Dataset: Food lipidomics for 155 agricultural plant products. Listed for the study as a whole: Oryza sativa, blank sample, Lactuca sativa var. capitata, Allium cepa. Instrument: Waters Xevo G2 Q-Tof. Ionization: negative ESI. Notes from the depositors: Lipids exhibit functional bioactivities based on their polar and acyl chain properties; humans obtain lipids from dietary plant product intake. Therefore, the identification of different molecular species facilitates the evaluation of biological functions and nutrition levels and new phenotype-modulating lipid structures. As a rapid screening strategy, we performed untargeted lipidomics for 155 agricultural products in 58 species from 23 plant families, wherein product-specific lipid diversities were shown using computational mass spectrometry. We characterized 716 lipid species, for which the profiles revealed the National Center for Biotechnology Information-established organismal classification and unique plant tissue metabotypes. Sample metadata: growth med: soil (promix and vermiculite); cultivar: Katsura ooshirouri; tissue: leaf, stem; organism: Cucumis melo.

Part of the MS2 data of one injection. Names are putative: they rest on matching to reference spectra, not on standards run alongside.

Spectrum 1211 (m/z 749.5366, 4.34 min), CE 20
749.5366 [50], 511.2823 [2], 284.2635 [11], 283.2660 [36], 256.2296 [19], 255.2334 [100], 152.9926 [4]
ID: [M-H]- of PG 16:0_18:0, C40H79O10P; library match, given at the level the spectrum supports. Compound class: phosphatidylglycerol (or its isomer BMP).
Peak formulas, by exact mass: 255.2334 = C16H31O2- | 749.5366 = C40H78O10P- (precursor)

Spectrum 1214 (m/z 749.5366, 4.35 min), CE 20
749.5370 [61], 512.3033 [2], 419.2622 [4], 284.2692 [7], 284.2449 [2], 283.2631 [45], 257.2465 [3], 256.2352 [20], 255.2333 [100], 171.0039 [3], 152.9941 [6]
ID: Ion C40H78O10P-, likely [M-H]- of C40H79O10P; structure open.
Peak formulas, by exact mass: 255.2333 = C16H31O2- | 283.2631 = C18H35O2- | 749.5370 = C40H78O10P- (precursor)

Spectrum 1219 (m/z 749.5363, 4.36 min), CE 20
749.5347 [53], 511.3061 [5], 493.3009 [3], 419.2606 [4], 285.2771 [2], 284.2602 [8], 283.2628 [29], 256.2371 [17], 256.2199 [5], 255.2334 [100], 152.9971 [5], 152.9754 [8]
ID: [M-H]- of PG 16:0_18:0, C40H79O10P (rule-based lipid annotation). Branching and the place of the chain on the backbone are not determined.
Peak formulas, by exact mass: 255.2334 = C16H31O2- | 283.2628 = C18H35O2- | 511.3061 = C24H48O9P- | 749.5347 = C40H78O10P- (precursor)

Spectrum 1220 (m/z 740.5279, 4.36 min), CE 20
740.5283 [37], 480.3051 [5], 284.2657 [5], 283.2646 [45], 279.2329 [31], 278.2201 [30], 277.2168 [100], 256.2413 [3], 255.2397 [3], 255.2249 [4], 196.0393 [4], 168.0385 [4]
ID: Lipid: PE 18:0_18:3 (C41H76NO8P, [M-H]-).
Peak formulas, by exact mass: 277.2168 = C18H29O2- | 279.2329 = C18H31O2- | 283.2646 = C18H35O2- | 740.5283 = C41H75NO8P- (precursor)

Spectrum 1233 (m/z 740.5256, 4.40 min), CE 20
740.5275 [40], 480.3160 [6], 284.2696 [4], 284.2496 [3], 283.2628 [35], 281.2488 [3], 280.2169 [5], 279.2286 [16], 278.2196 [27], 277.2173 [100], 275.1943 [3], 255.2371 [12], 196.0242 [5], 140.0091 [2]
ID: phosphatidylethanolamine; PE 18:0_18:3; C41H76NO8P; [M-H]-.
Peak formulas, by exact mass: 196.0242 = C8H6NO5- | 277.2173 = C18H29O2- | 283.2628 = C18H35O2- | 740.5275 = C41H75NO8P- (precursor)

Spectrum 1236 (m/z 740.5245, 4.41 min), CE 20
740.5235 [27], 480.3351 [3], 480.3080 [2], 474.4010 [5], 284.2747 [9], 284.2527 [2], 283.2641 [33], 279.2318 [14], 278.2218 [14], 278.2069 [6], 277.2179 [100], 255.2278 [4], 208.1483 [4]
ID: Ion C41H75NO8P-, likely [M-H]- of C41H76NO8P; structure open. Likely class: Glycerophospholipids.
Peak formulas, by exact mass: 277.2179 = C18H29O2- | 279.2318 = C18H31O2- | 283.2641 = C18H35O2- | 740.5235 = C41H75NO8P- (precursor)

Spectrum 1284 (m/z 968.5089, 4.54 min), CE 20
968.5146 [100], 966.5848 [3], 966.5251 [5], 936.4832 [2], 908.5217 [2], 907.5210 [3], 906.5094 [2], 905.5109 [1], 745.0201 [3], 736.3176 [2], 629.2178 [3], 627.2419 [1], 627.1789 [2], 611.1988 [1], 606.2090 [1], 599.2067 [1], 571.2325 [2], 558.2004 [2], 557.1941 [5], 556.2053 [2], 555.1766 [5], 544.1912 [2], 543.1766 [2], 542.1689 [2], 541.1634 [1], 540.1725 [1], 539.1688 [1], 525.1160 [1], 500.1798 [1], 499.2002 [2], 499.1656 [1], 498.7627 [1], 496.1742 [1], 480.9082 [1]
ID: No confident match or formula.

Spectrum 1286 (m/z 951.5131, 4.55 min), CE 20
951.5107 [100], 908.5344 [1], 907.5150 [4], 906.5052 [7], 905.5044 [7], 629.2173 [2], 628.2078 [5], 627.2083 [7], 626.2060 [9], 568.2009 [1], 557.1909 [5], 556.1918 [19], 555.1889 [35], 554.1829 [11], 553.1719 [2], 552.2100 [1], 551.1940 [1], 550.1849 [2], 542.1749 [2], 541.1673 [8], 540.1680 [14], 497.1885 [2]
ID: Unassigned.

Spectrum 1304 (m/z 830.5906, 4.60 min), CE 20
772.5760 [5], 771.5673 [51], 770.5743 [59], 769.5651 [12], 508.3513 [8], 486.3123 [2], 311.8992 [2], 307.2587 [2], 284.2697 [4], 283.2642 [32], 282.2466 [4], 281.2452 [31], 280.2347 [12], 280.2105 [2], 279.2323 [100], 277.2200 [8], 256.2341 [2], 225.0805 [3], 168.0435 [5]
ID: Head-group and chain ions give phosphatidylcholine: PC 18:0_18:2, C44H84NO8P, [M+HCOO]-.
Peak formulas, by exact mass: 168.0435 = C4H11NO4P- | 279.2323 = C18H31O2- | 283.2642 = C18H35O2- | 769.5651 = C43H80NO8P-•

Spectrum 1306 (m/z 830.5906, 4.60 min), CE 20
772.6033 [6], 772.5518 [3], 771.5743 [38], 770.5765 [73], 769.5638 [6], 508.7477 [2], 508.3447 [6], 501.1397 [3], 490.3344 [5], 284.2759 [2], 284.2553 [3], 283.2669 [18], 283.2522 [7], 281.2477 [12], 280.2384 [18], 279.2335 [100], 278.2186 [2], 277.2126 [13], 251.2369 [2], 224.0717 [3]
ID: Ion C45H85NO10P-, likely [M+HCOO]- of C44H84NO8P; structure open. Likely class: Glycerophospholipids.
Peak formulas, by exact mass: 279.2335 = C18H31O2- | 281.2477 = C18H33O2- | 771.5743 = C43H82NO8P-•

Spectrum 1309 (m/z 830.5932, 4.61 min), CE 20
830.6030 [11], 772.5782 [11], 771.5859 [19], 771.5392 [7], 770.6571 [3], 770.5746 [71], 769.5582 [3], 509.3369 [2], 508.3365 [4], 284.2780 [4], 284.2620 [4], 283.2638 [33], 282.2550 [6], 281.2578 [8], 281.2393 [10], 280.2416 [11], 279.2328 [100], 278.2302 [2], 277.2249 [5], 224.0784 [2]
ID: [M+HCOO]- of PC 18:0_18:2, C44H84NO8P (rule-based lipid annotation).
Peak formulas, by exact mass: 279.2328 = C18H31O2- | 283.2638 = C18H35O2-

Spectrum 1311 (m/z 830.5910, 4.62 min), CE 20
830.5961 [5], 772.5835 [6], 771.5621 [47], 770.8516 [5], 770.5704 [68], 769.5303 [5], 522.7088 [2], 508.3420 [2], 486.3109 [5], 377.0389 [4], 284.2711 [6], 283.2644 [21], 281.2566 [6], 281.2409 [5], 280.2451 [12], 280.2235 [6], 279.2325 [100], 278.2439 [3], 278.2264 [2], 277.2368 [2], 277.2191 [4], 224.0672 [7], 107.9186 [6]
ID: Lipid: PC 18:0_18:2 (C44H84NO8P, [M+HCOO]-).
Peak formulas, by exact mass: 279.2325 = C18H31O2- | 283.2644 = C18H35O2- | 770.5704 = C43H81NO8P- (loss of C2H4O2) | 772.5835 = C43H83NO8P- (loss of C2H2O2) | 830.5961 = C45H85NO10P- (precursor)

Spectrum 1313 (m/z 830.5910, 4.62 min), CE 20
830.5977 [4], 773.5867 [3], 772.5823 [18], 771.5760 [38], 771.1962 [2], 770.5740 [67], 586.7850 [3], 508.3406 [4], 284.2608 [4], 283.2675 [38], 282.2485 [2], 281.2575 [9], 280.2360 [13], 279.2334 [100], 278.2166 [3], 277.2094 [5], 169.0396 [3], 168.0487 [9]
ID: Ion C45H85NO10P-, likely [M+HCOO]- of C44H84NO8P; structure open.
Peak formulas, by exact mass: 279.2334 = C18H31O2- | 508.3406 = C25H51NO7P- | 771.5760 = C43H82NO8P-• | 830.5977 = C45H85NO10P- (precursor)

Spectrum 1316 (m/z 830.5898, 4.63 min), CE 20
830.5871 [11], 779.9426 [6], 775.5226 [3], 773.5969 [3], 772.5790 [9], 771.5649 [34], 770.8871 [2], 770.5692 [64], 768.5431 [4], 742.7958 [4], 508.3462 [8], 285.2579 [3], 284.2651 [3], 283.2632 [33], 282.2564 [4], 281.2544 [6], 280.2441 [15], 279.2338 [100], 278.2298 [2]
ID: Lipid: PC 18:0_18:2 (C44H84NO8P, [M+HCOO]-).
Peak formulas, by exact mass: 279.2338 = C18H31O2- | 283.2632 = C18H35O2- | 770.5692 = C43H81NO8P- (loss of C2H4O2) | 830.5871 = C45H85NO10P- (precursor)

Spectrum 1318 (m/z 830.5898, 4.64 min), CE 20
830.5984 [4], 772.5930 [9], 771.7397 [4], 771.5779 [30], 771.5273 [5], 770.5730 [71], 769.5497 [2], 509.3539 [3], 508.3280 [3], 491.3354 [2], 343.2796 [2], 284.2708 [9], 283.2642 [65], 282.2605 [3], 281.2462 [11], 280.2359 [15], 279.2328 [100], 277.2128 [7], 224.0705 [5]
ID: Head-group and chain ions give phosphatidylcholine: PC 18:0_18:2, C44H84NO8P, [M+HCOO]-.
Peak formulas, by exact mass: 224.0705 = C14H10NO2- | 279.2328 = C18H31O2- | 283.2642 = C18H35O2- | 770.5730 = C43H81NO8P- (loss of C2H4O2) | 830.5984 = C45H85NO10P- (precursor)

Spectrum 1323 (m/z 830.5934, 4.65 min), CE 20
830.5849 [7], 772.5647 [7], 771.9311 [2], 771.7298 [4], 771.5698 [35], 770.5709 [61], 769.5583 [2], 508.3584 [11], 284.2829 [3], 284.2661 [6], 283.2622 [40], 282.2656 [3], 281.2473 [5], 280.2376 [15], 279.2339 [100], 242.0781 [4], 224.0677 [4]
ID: Fragments are those of a phosphatidylcholine. Mass fits PC 18:0_18:2, C44H84NO8P, as [M+HCOO]-.
Peak formulas, by exact mass: 279.2339 = C18H31O2- | 281.2473 = C18H33O2- | 283.2622 = C18H35O2- | 508.3584 = C29H51NO4P- | 770.5709 = C43H81NO8P- (loss of C2H4O2) | 830.5849 = C45H85NO10P- (precursor)

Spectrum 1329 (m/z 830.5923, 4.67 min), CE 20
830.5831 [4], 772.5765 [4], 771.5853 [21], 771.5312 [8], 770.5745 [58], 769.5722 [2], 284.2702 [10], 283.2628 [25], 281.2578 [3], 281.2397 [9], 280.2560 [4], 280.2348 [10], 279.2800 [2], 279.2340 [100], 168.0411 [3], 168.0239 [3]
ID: phosphatidylcholine; PC 18:0_18:2; C44H84NO8P; [M+HCOO]-. Double-bond positions are not determined.
Peak formulas, by exact mass: 279.2340 = C18H31O2- | 283.2628 = C18H35O2- | 830.5831 = C45H85NO10P- (precursor)

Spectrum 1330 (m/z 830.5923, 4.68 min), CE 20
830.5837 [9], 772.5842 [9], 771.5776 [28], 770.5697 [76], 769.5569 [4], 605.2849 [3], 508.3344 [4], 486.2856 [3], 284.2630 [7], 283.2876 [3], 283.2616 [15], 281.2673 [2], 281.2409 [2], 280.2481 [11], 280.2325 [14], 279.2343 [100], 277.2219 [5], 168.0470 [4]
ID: [M+HCOO]- of PC 18:0_18:2, C44H84NO8P (rule-based lipid annotation). Double-bond positions are not determined.
Peak formulas, by exact mass: 279.2343 = C18H31O2- | 770.5697 = C43H81NO8P- (loss of C2H4O2) | 771.5776 = C43H82NO8P-• | 772.5842 = C43H83NO8P- (loss of C2H2O2) | 830.5837 = C45H85NO10P- (precursor)
